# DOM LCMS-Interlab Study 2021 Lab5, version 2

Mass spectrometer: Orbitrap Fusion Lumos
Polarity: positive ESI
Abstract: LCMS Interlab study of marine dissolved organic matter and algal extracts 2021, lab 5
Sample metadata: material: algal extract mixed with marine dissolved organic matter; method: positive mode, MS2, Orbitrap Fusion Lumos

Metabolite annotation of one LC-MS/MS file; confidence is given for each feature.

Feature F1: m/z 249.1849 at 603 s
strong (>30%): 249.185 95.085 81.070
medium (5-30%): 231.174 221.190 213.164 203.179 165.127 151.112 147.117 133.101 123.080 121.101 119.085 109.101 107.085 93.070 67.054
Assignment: The ion is C16H25O2+.
Peaks: 249.185 C16H25O2+ (precursor); 231.174 C16H23O+ loss of H2O; 221.190 C15H25O+ loss of CO; 213.164 C16H21+ loss of 2 H2O; 203.179 C15H23+ loss of CH2O2; 165.127 C11H17O+ loss of C5H8O; 151.112 C10H15O+ loss of C6H10O; 147.117 C11H15+; 133.101 C10H13+; 123.080 C8H11O+; 121.101 C9H13+; 119.085 C9H11+; 109.101 C8H13+; 107.085 C8H11+; 95.085 C7H11+; 93.070 C7H9+; 81.070 C6H9+; 67.054 C5H7+

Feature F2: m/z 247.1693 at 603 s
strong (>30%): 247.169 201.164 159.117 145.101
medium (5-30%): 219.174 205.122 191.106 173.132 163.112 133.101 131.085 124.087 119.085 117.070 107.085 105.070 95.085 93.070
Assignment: The ion is C16H23O2+.
Peaks: 247.169 C16H23O2+ (precursor); 219.174 C15H23O+ loss of CO; 205.122 C13H17O2+ loss of C3H6; 201.164 C15H21+ loss of CH2O2; 191.106 C12H15O2+ loss of C4H8; 173.132 C13H17+ loss of C3H6O2; 163.112 C11H15O+ loss of C5H8O; 159.117 C12H15+ loss of C4H8O2; 145.101 C11H13+; 133.101 C10H13+; 131.085 C10H11+; 119.085 C9H11+; 117.070 C9H9+; 107.085 C8H11+; 105.070 C8H9+; 95.085 C7H11+; 93.070 C7H9+

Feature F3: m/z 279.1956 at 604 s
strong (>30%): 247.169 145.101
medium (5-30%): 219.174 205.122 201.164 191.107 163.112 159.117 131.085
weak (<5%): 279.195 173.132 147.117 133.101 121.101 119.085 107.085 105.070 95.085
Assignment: The ion is C17H27O3+.
Peaks: 279.195 C17H27O3+ (precursor); 247.169 C16H23O2+ loss of CH4O; 219.174 C15H23O+ loss of C2H4O2; 205.122 C13H17O2+ loss of C4H10O; 201.164 C15H21+ loss of C2H6O3; 191.107 C12H15O2+ loss of C5H12O; 163.112 C11H15O+; 159.117 C12H15+; 145.101 C11H13+; 131.085 C10H11+; 119.085 C9H11+

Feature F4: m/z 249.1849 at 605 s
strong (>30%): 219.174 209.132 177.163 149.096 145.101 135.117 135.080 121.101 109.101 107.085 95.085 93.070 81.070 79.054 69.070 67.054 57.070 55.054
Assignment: The ion is C16H25O2+.
Peaks: 219.174 C15H23O+ loss of CH2O; 177.163 C13H21+ loss of C3H4O2; 149.096 C10H13O+; 145.101 C11H13+; 135.117 C10H15+; 135.080 C9H11O+; 121.101 C9H13+; 109.101 C8H13+; 107.085 C8H11+; 95.085 C7H11+; 93.070 C7H9+; 81.070 C6H9+; 79.054 C6H7+; 69.070 C5H9+; 67.054 C5H7+; 57.070 C4H9+; 55.054 C4H7+

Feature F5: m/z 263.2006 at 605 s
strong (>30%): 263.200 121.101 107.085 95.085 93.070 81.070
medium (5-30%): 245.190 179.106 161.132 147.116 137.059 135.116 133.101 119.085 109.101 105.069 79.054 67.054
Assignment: The ion is C17H27O2+.
Peaks: 263.200 C17H27O2+ (precursor); 245.190 C17H25O+ loss of H2O; 179.106 C11H15O2+ loss of C6H12; 161.132 C12H17+; 147.116 C11H15+; 137.059 C8H9O2+; 135.116 C10H15+; 133.101 C10H13+; 121.101 C9H13+; 119.085 C9H11+; 109.101 C8H13+; 107.085 C8H11+; 105.069 C8H9+; 95.085 C7H11+; 93.070 C7H9+; 81.070 C6H9+; 79.054 C6H7+; 67.054 C5H7+

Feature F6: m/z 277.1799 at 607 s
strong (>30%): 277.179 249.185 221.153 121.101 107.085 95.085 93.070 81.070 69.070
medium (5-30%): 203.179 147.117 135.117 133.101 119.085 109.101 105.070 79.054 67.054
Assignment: The ion is C17H25O3+.
Peaks: 277.179 C17H25O3+ (precursor); 249.185 C16H25O2+ loss of CO; 221.153 C14H21O2+ loss of C3H4O; 203.179 C15H23+ loss of C2H2O3; 147.117 C11H15+; 135.117 C10H15+; 133.101 C10H13+; 121.101 C9H13+; 119.085 C9H11+; 109.101 C8H13+; 107.085 C8H11+; 105.070 C8H9+; 95.085 C7H11+; 93.070 C7H9+; 81.070 C6H9+; 79.054 C6H7+; 69.070 C5H9+; 67.054 C5H7+

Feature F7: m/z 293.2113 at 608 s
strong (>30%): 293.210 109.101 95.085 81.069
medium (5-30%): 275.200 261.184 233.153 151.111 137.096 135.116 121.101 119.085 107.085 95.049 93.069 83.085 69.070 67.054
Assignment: The ion is C18H29O3+. Class: Fatty Acyls.
Peaks: 293.210 C18H29O3+ (precursor); 275.200 C18H27O2+ loss of H2O; 261.184 C17H25O2+ loss of CH4O; 233.153 C15H21O2+ loss of C3H8O; 151.111 C10H15O+; 137.096 C9H13O+; 135.116 C10H15+; 121.101 C9H13+; 119.085 C9H11+; 109.101 C8H13+; 107.085 C8H11+; 95.085 C7H11+; 95.049 C6H7O+; 93.069 C7H9+; 83.085 C6H11+; 81.069 C6H9+; 69.070 C5H9+; 67.054 C5H7+

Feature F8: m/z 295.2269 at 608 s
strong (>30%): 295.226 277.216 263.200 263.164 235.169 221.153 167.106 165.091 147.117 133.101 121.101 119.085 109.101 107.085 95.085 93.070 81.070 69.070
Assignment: The ion is C18H31O3+.
Peaks: 295.226 C18H31O3+ (precursor); 277.216 C18H29O2+ loss of H2O; 263.200 C17H27O2+ loss of CH4O; 235.169 C15H23O2+ loss of C3H8O; 221.153 C14H21O2+ loss of C4H10O; 167.106 C10H15O2+; 165.091 C10H13O2+; 147.117 C11H15+; 133.101 C10H13+; 121.101 C9H13+; 119.085 C9H11+; 109.101 C8H13+; 107.085 C8H11+; 95.085 C7H11+; 93.070 C7H9+; 81.070 C6H9+; 69.070 C5H9+

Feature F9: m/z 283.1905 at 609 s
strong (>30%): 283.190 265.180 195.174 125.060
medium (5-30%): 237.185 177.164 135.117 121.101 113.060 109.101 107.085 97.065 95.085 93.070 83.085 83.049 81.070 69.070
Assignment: The ion is C16H27O4+.
Peaks: 283.190 C16H27O4+ (precursor); 265.180 C16H25O3+ loss of H2O; 237.185 C15H25O2+ loss of CH2O2; 195.174 C13H23O+ loss of C3H4O3; 177.164 C13H21+; 135.117 C10H15+; 125.060 C7H9O2+; 121.101 C9H13+; 113.060 C6H9O2+; 109.101 C8H13+; 107.085 C8H11+; 97.065 C6H9O+; 95.085 C7H11+; 93.070 C7H9+; 83.085 C6H11+; 83.049 C5H7O+; 81.070 C6H9+; 69.070 C5H9+

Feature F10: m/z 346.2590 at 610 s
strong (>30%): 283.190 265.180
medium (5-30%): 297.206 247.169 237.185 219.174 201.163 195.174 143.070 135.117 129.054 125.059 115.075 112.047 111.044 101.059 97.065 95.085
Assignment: C18H36NO5+; most likely C18H32O5 as [M+NH4]+. No structure assigned.
Peaks: 297.206 C17H29O4+ loss of CH7NO; 283.190 C16H27O4+ loss of C2H9NO; 265.180 C16H25O3+ loss of C2H11NO2; 247.169 C16H23O2+ loss of C2H13NO3; 237.185 C15H25O2+; 219.174 C15H23O+; 201.163 C15H21+; 195.174 C13H23O+; 143.070 C7H11O3+; 135.117 C10H15+; 129.054 C6H9O3+; 125.059 C7H9O2+; 115.075 C6H11O2+; 111.044 C6H7O2+; 101.059 C5H9O2+; 97.065 C6H9O+; 95.085 C7H11+

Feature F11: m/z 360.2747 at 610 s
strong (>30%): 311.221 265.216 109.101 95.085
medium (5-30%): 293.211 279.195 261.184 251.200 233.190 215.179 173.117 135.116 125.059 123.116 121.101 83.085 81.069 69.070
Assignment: The ion is C19H38NO5+.
Peaks: 311.221 C18H31O4+ loss of CH7NO; 293.211 C18H29O3+ loss of CH9NO2; 279.195 C17H27O3+ loss of C2H11NO2; 265.216 C17H29O2+ loss of C2H9NO3; 261.184 C17H25O2+ loss of C2H13NO3; 251.200 C16H27O2+; 233.190 C16H25O+; 215.179 C16H23+; 173.117 C9H17O3+; 135.116 C10H15+; 125.059 C7H9O2+; 123.116 C9H15+; 121.101 C9H13+; 109.101 C8H13+; 95.085 C7H11+; 83.085 C6H11+; 81.069 C6H9+; 69.070 C5H9+

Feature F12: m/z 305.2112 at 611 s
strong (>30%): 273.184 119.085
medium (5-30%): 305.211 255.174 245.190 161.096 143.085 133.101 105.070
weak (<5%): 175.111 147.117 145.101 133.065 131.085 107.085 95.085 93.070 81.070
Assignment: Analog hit: Canangalia H | COC(=O)C=C(C)CCC1C(C)(O)CCC(O)C1(C)C | [M+H-2H2O]+ | delta +56.0262 | +C3H4O. (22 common, 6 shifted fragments) Ion formula C19H29O3+. The formula is firmer than the structure.
Peaks: 305.211 C19H29O3+ (precursor); 273.184 C18H25O2+ loss of CH4O; 255.174 C18H23O+ loss of CH6O2; 245.190 C17H25O+ loss of C2H4O2; 175.111 C12H15O+; 161.096 C11H13O+; 147.117 C11H15+; 145.101 C11H13+; 133.101 C10H13+; 133.065 C9H9O+; 119.085 C9H11+; 107.085 C8H11+; 105.070 C8H9+; 95.085 C7H11+; 93.070 C7H9+; 81.070 C6H9+

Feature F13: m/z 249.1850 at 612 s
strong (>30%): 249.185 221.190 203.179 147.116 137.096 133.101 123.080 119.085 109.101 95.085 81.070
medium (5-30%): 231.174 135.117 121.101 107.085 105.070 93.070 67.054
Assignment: The ion is C16H25O2+.
Peaks: 249.185 C16H25O2+ (precursor); 231.174 C16H23O+ loss of H2O; 221.190 C15H25O+ loss of CO; 203.179 C15H23+ loss of CH2O2; 147.116 C11H15+; 137.096 C9H13O+; 135.117 C10H15+; 133.101 C10H13+; 123.080 C8H11O+; 121.101 C9H13+; 119.085 C9H11+; 109.101 C8H13+; 107.085 C8H11+; 105.070 C8H9+; 95.085 C7H11+; 93.070 C7H9+; 81.070 C6H9+; 67.054 C5H7+

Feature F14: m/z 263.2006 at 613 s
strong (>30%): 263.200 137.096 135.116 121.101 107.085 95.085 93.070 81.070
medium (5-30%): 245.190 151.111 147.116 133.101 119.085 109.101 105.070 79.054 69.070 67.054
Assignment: The ion is C17H27O2+.
Peaks: 263.200 C17H27O2+ (precursor); 245.190 C17H25O+ loss of H2O; 151.111 C10H15O+; 147.116 C11H15+; 137.096 C9H13O+; 135.116 C10H15+; 133.101 C10H13+; 121.101 C9H13+; 119.085 C9H11+; 109.101 C8H13+; 107.085 C8H11+; 105.070 C8H9+; 95.085 C7H11+; 93.070 C7H9+; 81.070 C6H9+; 79.054 C6H7+; 69.070 C5H9+; 67.054 C5H7+

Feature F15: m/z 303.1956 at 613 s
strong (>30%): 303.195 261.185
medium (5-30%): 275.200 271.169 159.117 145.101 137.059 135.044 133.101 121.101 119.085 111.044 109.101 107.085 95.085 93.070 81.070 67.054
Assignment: The ion is C19H27O3+.
Peaks: 303.195 C19H27O3+ (precursor); 275.200 C18H27O2+ loss of CO; 271.169 C18H23O2+ loss of CH4O; 261.185 C17H25O2+ loss of C2H2O; 159.117 C12H15+; 145.101 C11H13+; 137.059 C8H9O2+; 135.044 C8H7O2+; 133.101 C10H13+; 121.101 C9H13+; 119.085 C9H11+; 111.044 C6H7O2+; 109.101 C8H13+; 107.085 C8H11+; 95.085 C7H11+; 93.070 C7H9+; 81.070 C6H9+; 67.054 C5H7+

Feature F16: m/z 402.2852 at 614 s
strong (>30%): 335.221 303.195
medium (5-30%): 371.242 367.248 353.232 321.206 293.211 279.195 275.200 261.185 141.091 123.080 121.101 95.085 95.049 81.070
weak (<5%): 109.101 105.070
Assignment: C21H40NO6+; most likely C21H36O6 as [M+NH4]+. No structure assigned.
Peaks: 371.242 C20H35O6+ loss of CH5N; 367.248 C21H35O5+ loss of H2O + NH3; 353.232 C20H33O5+ loss of CH7NO; 335.221 C20H31O4+ loss of CH9NO2; 321.206 C19H29O4+ loss of C2H11NO2; 303.195 C19H27O3+ loss of C2H13NO3; 293.211 C18H29O3+; 275.200 C18H27O2+; 141.091 C8H13O2+; 123.080 C8H11O+; 121.101 C9H13+; 109.101 C8H13+; 105.070 C8H9+; 95.085 C7H11+; 95.049 C6H7O+; 81.070 C6H9+

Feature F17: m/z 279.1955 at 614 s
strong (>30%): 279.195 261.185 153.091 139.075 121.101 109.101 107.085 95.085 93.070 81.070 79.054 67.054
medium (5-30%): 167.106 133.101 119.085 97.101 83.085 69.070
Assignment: The ion is C17H27O3+.
Peaks: 279.195 C17H27O3+ (precursor); 261.185 C17H25O2+ loss of H2O; 167.106 C10H15O2+; 153.091 C9H13O2+; 139.075 C8H11O2+; 133.101 C10H13+; 121.101 C9H13+; 119.085 C9H11+; 109.101 C8H13+; 107.085 C8H11+; 97.101 C7H13+; 95.085 C7H11+; 93.070 C7H9+; 83.085 C6H11+; 81.070 C6H9+; 79.054 C6H7+; 69.070 C5H9+; 67.054 C5H7+

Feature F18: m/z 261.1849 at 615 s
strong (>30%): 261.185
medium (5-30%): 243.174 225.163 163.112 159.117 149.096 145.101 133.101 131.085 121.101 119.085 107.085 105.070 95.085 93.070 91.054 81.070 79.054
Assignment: The ion is C17H25O2+.
Peaks: 261.185 C17H25O2+ (precursor); 243.174 C17H23O+ loss of H2O; 225.163 C17H21+ loss of 2 H2O; 163.112 C11H15O+ loss of C6H10O; 159.117 C12H15+; 149.096 C10H13O+; 145.101 C11H13+; 133.101 C10H13+; 131.085 C10H11+; 121.101 C9H13+; 119.085 C9H11+; 107.085 C8H11+; 105.070 C8H9+; 95.085 C7H11+; 93.070 C7H9+; 91.054 C7H7+; 81.070 C6H9+; 79.054 C6H7+

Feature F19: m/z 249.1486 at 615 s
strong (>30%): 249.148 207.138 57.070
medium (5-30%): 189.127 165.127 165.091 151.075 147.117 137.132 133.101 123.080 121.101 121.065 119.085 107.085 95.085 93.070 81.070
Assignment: The ion is C15H21O3+.
Peaks: 249.148 C15H21O3+ (precursor); 207.138 C13H19O2+ loss of C2H2O; 189.127 C13H17O+ loss of C2H4O2; 165.127 C11H17O+ loss of C4H4O2; 165.091 C10H13O2+ loss of C5H8O; 151.075 C9H11O2+ loss of C6H10O; 147.117 C11H15+; 137.132 C10H17+; 133.101 C10H13+; 123.080 C8H11O+; 121.101 C9H13+; 121.065 C8H9O+; 119.085 C9H11+; 107.085 C8H11+; 95.085 C7H11+; 93.070 C7H9+; 81.070 C6H9+; 57.070 C4H9+

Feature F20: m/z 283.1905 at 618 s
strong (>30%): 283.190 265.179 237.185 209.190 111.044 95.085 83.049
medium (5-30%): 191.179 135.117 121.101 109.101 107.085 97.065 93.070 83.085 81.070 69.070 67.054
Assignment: The ion is C16H27O4+.
Peaks: 283.190 C16H27O4+ (precursor); 265.179 C16H25O3+ loss of H2O; 237.185 C15H25O2+ loss of CH2O2; 209.190 C14H25O+ loss of C2H2O3; 191.179 C14H23+ loss of C2H4O4; 135.117 C10H15+; 121.101 C9H13+; 111.044 C6H7O2+; 109.101 C8H13+; 107.085 C8H11+; 97.065 C6H9O+; 95.085 C7H11+; 93.070 C7H9+; 83.085 C6H11+; 83.049 C5H7O+; 81.070 C6H9+; 69.070 C5H9+; 67.054 C5H7+

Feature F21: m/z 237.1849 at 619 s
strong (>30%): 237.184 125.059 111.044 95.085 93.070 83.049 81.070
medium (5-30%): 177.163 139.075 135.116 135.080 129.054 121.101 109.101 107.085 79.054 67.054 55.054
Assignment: The ion is C15H25O2+.
Peaks: 237.184 C15H25O2+ (precursor); 177.163 C13H21+ loss of C2H4O2; 139.075 C8H11O2+ loss of C7H14; 135.116 C10H15+; 135.080 C9H11O+; 125.059 C7H9O2+; 121.101 C9H13+; 111.044 C6H7O2+; 109.101 C8H13+; 107.085 C8H11+; 95.085 C7H11+; 93.070 C7H9+; 83.049 C5H7O+; 81.070 C6H9+; 79.054 C6H7+; 67.054 C5H7+; 55.054 C4H7+

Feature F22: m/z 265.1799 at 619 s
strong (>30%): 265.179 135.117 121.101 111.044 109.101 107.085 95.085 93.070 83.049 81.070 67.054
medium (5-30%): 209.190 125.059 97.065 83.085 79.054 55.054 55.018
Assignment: The ion is C16H25O3+. Possibly an in-source product of F20.
Peaks: 265.179 C16H25O3+ (precursor); 209.190 C14H25O+ loss of C2O2; 135.117 C10H15+; 125.059 C7H9O2+; 121.101 C9H13+; 111.044 C6H7O2+; 109.101 C8H13+; 107.085 C8H11+; 97.065 C6H9O+; 95.085 C7H11+; 93.070 C7H9+; 83.085 C6H11+; 83.049 C5H7O+; 81.070 C6H9+; 79.054 C6H7+; 67.054 C5H7+; 55.054 C4H7+; 55.018 C3H3O+

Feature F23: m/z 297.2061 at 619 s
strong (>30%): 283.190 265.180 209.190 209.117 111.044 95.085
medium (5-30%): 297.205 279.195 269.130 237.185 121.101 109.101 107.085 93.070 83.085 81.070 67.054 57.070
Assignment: The ion is C17H29O4+.
Peaks: 297.205 C17H29O4+ (precursor); 283.190 C16H27O4+ loss of CH2; 279.195 C17H27O3+ loss of H2O; 265.180 C16H25O3+ loss of CH4O; 237.185 C15H25O2+ loss of C2H4O2; 209.190 C14H25O+ loss of C3H4O3; 209.117 C12H17O3+ loss of C5H12O; 121.101 C9H13+; 111.044 C6H7O2+; 109.101 C8H13+; 107.085 C8H11+; 95.085 C7H11+; 93.070 C7H9+; 83.085 C6H11+; 81.070 C6H9+; 67.054 C5H7+; 57.070 C4H9+

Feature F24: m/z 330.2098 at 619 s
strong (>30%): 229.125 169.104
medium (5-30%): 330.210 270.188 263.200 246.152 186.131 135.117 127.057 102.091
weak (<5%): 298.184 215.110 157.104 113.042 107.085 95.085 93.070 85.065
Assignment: C17H32NO3S+; most likely C17H31NO3S as [M+H]+. No structure assigned.
Peaks: 330.210 C17H32NO3S+ (precursor); 270.188 C15H28NOS+ loss of C2H4O2; 263.200 C17H27O2+ loss of H5NOS; 246.152 C12H24NO2S+ loss of C5H8O; 229.125 C12H21O2S+; 215.110 C11H19O2S+; 186.131 C10H20NS+; 169.104 C10H17S+; 135.117 C10H15+; 127.057 C7H11S+; 102.091 C5H12NO+

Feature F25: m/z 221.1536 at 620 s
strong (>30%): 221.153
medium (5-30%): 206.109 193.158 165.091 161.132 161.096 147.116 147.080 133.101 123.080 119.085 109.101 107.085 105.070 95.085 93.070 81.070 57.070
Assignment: The ion is C14H21O2+.
Peaks: 221.153 C14H21O2+ (precursor); 193.158 C13H21O+ loss of CO; 165.091 C10H13O2+ loss of C4H8; 161.132 C12H17+ loss of C2H4O2; 161.096 C11H13O+ loss of C3H8O; 147.116 C11H15+ loss of C3H6O2; 147.080 C10H11O+ loss of C4H10O; 133.101 C10H13+ loss of C4H8O2; 123.080 C8H11O+ loss of C6H10O; 119.085 C9H11+; 109.101 C8H13+; 107.085 C8H11+; 105.070 C8H9+; 95.085 C7H11+; 93.070 C7H9+; 81.070 C6H9+; 57.070 C4H9+

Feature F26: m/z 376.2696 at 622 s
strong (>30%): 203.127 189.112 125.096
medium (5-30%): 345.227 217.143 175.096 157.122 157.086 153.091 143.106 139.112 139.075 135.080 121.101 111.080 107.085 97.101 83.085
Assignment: The ion is C19H38NO6+.
Peaks: 345.227 C18H33O6+ loss of CH5N; 217.143 C11H21O4+; 203.127 C10H19O4+; 189.112 C9H17O4+; 175.096 C8H15O4+; 157.122 C9H17O2+; 157.086 C8H13O3+; 153.091 C9H13O2+; 143.106 C8H15O2+; 139.112 C9H15O+; 139.075 C8H11O2+; 135.080 C9H11O+; 125.096 C8H13O+; 121.101 C9H13+; 111.080 C7H11O+; 107.085 C8H11+; 97.101 C7H13+; 83.085 C6H11+

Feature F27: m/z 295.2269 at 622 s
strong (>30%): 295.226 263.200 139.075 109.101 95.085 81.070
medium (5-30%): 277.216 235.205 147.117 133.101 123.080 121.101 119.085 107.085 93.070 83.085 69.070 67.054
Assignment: The ion is C18H31O3+.
Peaks: 295.226 C18H31O3+ (precursor); 277.216 C18H29O2+ loss of H2O; 263.200 C17H27O2+ loss of CH4O; 235.205 C16H27O+ loss of C2H4O2; 147.117 C11H15+; 139.075 C8H11O2+; 133.101 C10H13+; 123.080 C8H11O+; 121.101 C9H13+; 119.085 C9H11+; 109.101 C8H13+; 107.085 C8H11+; 95.085 C7H11+; 93.070 C7H9+; 83.085 C6H11+; 81.070 C6H9+; 69.070 C5H9+; 67.054 C5H7+

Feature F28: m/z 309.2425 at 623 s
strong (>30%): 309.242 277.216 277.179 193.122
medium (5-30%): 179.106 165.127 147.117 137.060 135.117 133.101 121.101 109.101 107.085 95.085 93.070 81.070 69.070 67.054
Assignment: The ion is C19H33O3+.
Peaks: 309.242 C19H33O3+ (precursor); 277.216 C18H29O2+ loss of CH4O; 193.122 C12H17O2+; 179.106 C11H15O2+; 165.127 C11H17O+; 147.117 C11H15+; 137.060 C8H9O2+; 135.117 C10H15+; 133.101 C10H13+; 121.101 C9H13+; 109.101 C8H13+; 107.085 C8H11+; 95.085 C7H11+; 93.070 C7H9+; 81.070 C6H9+; 69.070 C5H9+; 67.054 C5H7+

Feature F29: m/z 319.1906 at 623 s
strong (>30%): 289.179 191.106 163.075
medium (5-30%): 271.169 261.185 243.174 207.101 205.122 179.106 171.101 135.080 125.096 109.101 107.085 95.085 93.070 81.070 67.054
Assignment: C19H27O4+; most likely C19H26O4 as [M+H]+. No structure assigned.
Peaks: 289.179 C18H25O3+ loss of CH2O; 271.169 C18H23O2+ loss of CH4O2; 261.185 C17H25O2+ loss of C2H2O2; 243.174 C17H23O+ loss of C2H4O3; 207.101 C12H15O3+; 205.122 C13H17O2+; 191.106 C12H15O2+; 179.106 C11H15O2+; 171.101 C9H15O3+; 163.075 C10H11O2+; 135.080 C9H11O+; 125.096 C8H13O+; 109.101 C8H13+; 107.085 C8H11+; 95.085 C7H11+; 93.070 C7H9+; 81.070 C6H9+; 67.054 C5H7+
